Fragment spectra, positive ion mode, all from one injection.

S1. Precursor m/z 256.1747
• mz[89.0602]=999 <C4H9O2+ (piece *CCOCCO)>
• mz[133.0860]=564 <C6H13O3+ (piece *CCOCCOCCO)>
• mz[239.1487]=206 <C10H23O6+>
• mz[177.1121]=88 <C8H17O4+ (piece *CCOCCOCCOCCO)>
• mz[57.0706]=44 <C4H9+>
• mz[195.1224]=42
ID: Best structure, with high confidence: pentaethylene glycol, OCCOCCOCCOCCOCCO (C10H22O6, [M+NH4]+). RT 5.6 min.
Structure candidates for C10H22O6 [M+NH4]+, most likely first: pentaethylene glycol, OCCOCCOCCOCCOCCO (90%); none of these (10%)

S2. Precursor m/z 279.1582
• mz[149.0233]=999 <C8H5O3+>
• mz[57.0706]=225 <C4H9+>
• mz[167.0338]=107 <C8H7O4+>
• mz[185.1073]=95
• mz[71.0862]=67 <C5H11+>
• mz[79.0548]=63 <C6H7+>
• mz[186.1107]=55
• mz[150.0266]=53
ID: C16H23O4+; most likely C16H22O4 as [M+H]+. No structure assigned. RT 3.1 min.
Structure candidates for C16H22O4 [M+H]+, most likely first: Dibutyl phthalate, CCCCOC(=O)c1ccccc1C(=O)OCCCC (25%); Diisobutyl phthalate, CC(C)COC(=O)c1ccccc1C(=O)OCC(C)C (19%); MEHP, CCCCC(CC)COC(=O)c1ccccc1C(=O)O (6%); none of these (50%)

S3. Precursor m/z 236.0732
• mz[236.0737]=999 <C12H14NO2S+ precursor>
• mz[221.0503]=384 <C11H11NO2S+•>
• mz[171.1041]=255
• mz[203.0939]=147 <C12H13NO2+•>
• mz[174.0914]=65 <C11H12NO+>
• mz[172.0753]=56 <C11H10NO+>
• mz[157.0884]=36
• mz[160.0752]=31
• mz[186.0910]=31
• mz[179.1064]=29
• mz[161.0120]=23
• mz[213.9229]=21
• mz[222.0532]=20
• mz[175.0991]=19
ID: Composition C12H14NO2S+; not identified further. Possibly formed in the source. RT 4.7 min.

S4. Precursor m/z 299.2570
• mz[57.0706]=999 <C4H9+>
• mz[71.0862]=665 <C5H11+>
• mz[149.9403]=525
• mz[85.1017]=465 <C6H13+>
• mz[133.0173]=337
• mz[131.9297]=324
• mz[281.0498]=317
• mz[95.0861]=309 <C7H11+>
• mz[160.0022]=309
• mz[83.0860]=299 <C6H11+>
• mz[170.9907]=294
• mz[161.9813]=265
• mz[103.0757]=230 <C5H11O2+>
• mz[69.0705]=218 <C5H9+>
ID: Composition C18H35O3+; not identified further. RT 3.8 min.

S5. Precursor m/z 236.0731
• mz[236.0738]=999 <C12H14NO2S+ precursor>
• mz[221.0503]=401 <C11H11NO2S+•>
• mz[171.1041]=349
• mz[203.0940]=117 <C12H13NO2+•>
• mz[157.0886]=51 <C11H11N+•>
• mz[174.0912]=47 <C11H12NO+>
• mz[172.0756]=43 <C11H10NO+>
• mz[160.0757]=29 <C10H10NO+>
• mz[172.1078]=24
• mz[222.0538]=22
• mz[132.0809]=18 <C9H10N+>
ID: Composition C12H14NO2S+; not identified further. RT 5.2 min.

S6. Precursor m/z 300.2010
• mz[89.0602]=999 <C4H9O2+ (piece *CCOCCO)>
• mz[133.0859]=510 <C6H13O3+ (piece *CCOCCOCCO)>
• mz[254.0477]=135
• mz[177.1120]=105
• mz[283.1748]=77
ID: Best structure, with high confidence: Hexaethylene glycol, OCCOCCOCCOCCOCCOCCO (C12H26O7, [M+NH4]+). RT 5.8 min.
Structure candidates for C12H26O7 [M+NH4]+, most likely first: Hexaethylene glycol, OCCOCCOCCOCCOCCOCCO (92%); none of these (8%)

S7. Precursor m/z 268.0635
• mz[187.0990]=999 <C12H13NO+•>
• mz[172.0755]=363 <C11H10NO+>
• mz[203.0938]=193
• mz[171.1041]=169
• mz[251.0606]=137
• mz[174.0912]=81 <C11H12NO+>
• mz[188.1024]=67
• mz[237.0770]=62
• mz[268.0655]=43 <C12H14NO4S+ precursor>
• mz[160.0756]=40 <C10H10NO+>
ID: C12H14NO4S+; most likely C12H13NO4S as [M+H]+. No structure assigned. RT 0.7 min.

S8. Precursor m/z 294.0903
• mz[203.0940]=999 <C12H13NO2+•>
• mz[174.0912]=558 <C11H12NO+>
• mz[294.0904]=422 <C13H16N3O3S+ precursor>
• mz[171.1040]=390
• mz[236.0738]=281 <C12H14NO2S+>
• mz[160.0755]=203 <C10H10NO+>
• mz[175.0985]=151
• mz[132.0809]=86 <C9H10N+>
• mz[234.0577]=82
• mz[204.0976]=82
• mz[188.0714]=62 <C11H10NO2+>
• mz[170.0961]=54 <C12H12N+>
ID: C13H16N3O3S+; most likely C13H15N3O3S as [M+H]+. No structure assigned. RT 0.1 min.
Structure candidates for C13H15N3O3S [M+H]+, most likely first: CN(C)c1cccc2c(S(=O)(=O)NNC=O)cccc12 (in silico) (13%); none of these (87%)

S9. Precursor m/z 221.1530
• mz[193.1587]=999 <C13H21O+>
• mz[57.0706]=889 <C4H9+>
• mz[137.0960]=769 <C9H13O+>
• mz[111.0807]=763 <C7H11O+>
• mz[175.1480]=524 <C13H19+>
• mz[165.0910]=507 <C10H13O2+>
• mz[153.0909]=427 <C9H13O2+>
• mz[109.1015]=414 <C8H13+>
• mz[161.0960]=373 <C11H13O+>
• mz[221.1532]=348 <C14H21O2+ precursor>
• mz[121.0649]=329 <C8H9O+>
• mz[172.0755]=325
• mz[83.0861]=283 <C6H11+>
• mz[107.0857]=231 <C8H11+>
ID: Composition C14H21O2+; not identified further. RT 3.1 min.

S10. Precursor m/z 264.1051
• mz[220.0788]=999 <C12H14NOS+>
• mz[264.1048]=879 <C14H18NO2S+ precursor>
• mz[219.0711]=242 <C12H13NOS+•>
• mz[205.0555]=237 <C11H11NOS+•>
• mz[171.1041]=211
• mz[249.0816]=192 <C13H15NO2S+•>
• mz[203.0938]=92
• mz[221.0820]=78
• mz[236.0736]=64
ID: C14H18NO2S+; most likely C14H17NO2S as [M+H]+. No structure assigned. RT 0.7 min.

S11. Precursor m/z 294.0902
• mz[171.1041]=999
• mz[203.0939]=727 <C12H13NO2+•>
• mz[174.0912]=505 <C11H12NO+>
• mz[294.0902]=478 <C13H16N3O3S+ precursor>
• mz[236.0738]=318 <C12H14NO2S+>
• mz[170.0963]=243 <C12H12N+>
• mz[160.0755]=165 <C10H10NO+>
• mz[175.0984]=90
• mz[132.0806]=79 <C9H10N+>
• mz[234.0583]=79 <C12H12NO2S+>
• mz[172.1077]=77
• mz[183.0913]=63
• mz[204.0973]=51
• mz[279.0671]=49
ID: C13H16N3O3S+; most likely C13H15N3O3S as [M+H]+. No structure assigned. RT 0.8 min.
Structure candidates for C13H15N3O3S [M+H]+, most likely first: CN(C)c1cccc2c(S(=O)(=O)NNC=O)cccc12 (in silico) (13%); none of these (87%)

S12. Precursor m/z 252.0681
• mz[252.0685]=999 <C12H14NO3S+ precursor>
• mz[237.0452]=689 <C11H11NO3S+•>
• mz[161.9973]=131
• mz[163.9765]=84
• mz[235.0657]=54
• mz[238.0480]=50
• mz[98.9846]=48
• mz[152.0467]=40
• mz[171.1040]=38
• mz[107.9507]=32
• mz[151.9764]=32
• mz[59.0499]=30 <C3H7O+>
• mz[222.0582]=30 <C11H12NO2S+>
• mz[176.9840]=28
ID: C12H14NO3S+; most likely C12H13NO3S as [M+H]+. No structure assigned. RT 3.9 min.
Structure candidates for C12H13NO3S [M+H]+, most likely first: Dansyl acid, CN(C)c1cccc2c(S(=O)(=O)O)cccc12 (50%); 5-(dimethylamino)-2-naphthalenesulfonic acid, CN(C)c1cccc2cc(S(=O)(=O)O)ccc12 (4%); none of these (46%)

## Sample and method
Source given for the study: environmental samples
This injection: method: carbonyl derivatization
Project: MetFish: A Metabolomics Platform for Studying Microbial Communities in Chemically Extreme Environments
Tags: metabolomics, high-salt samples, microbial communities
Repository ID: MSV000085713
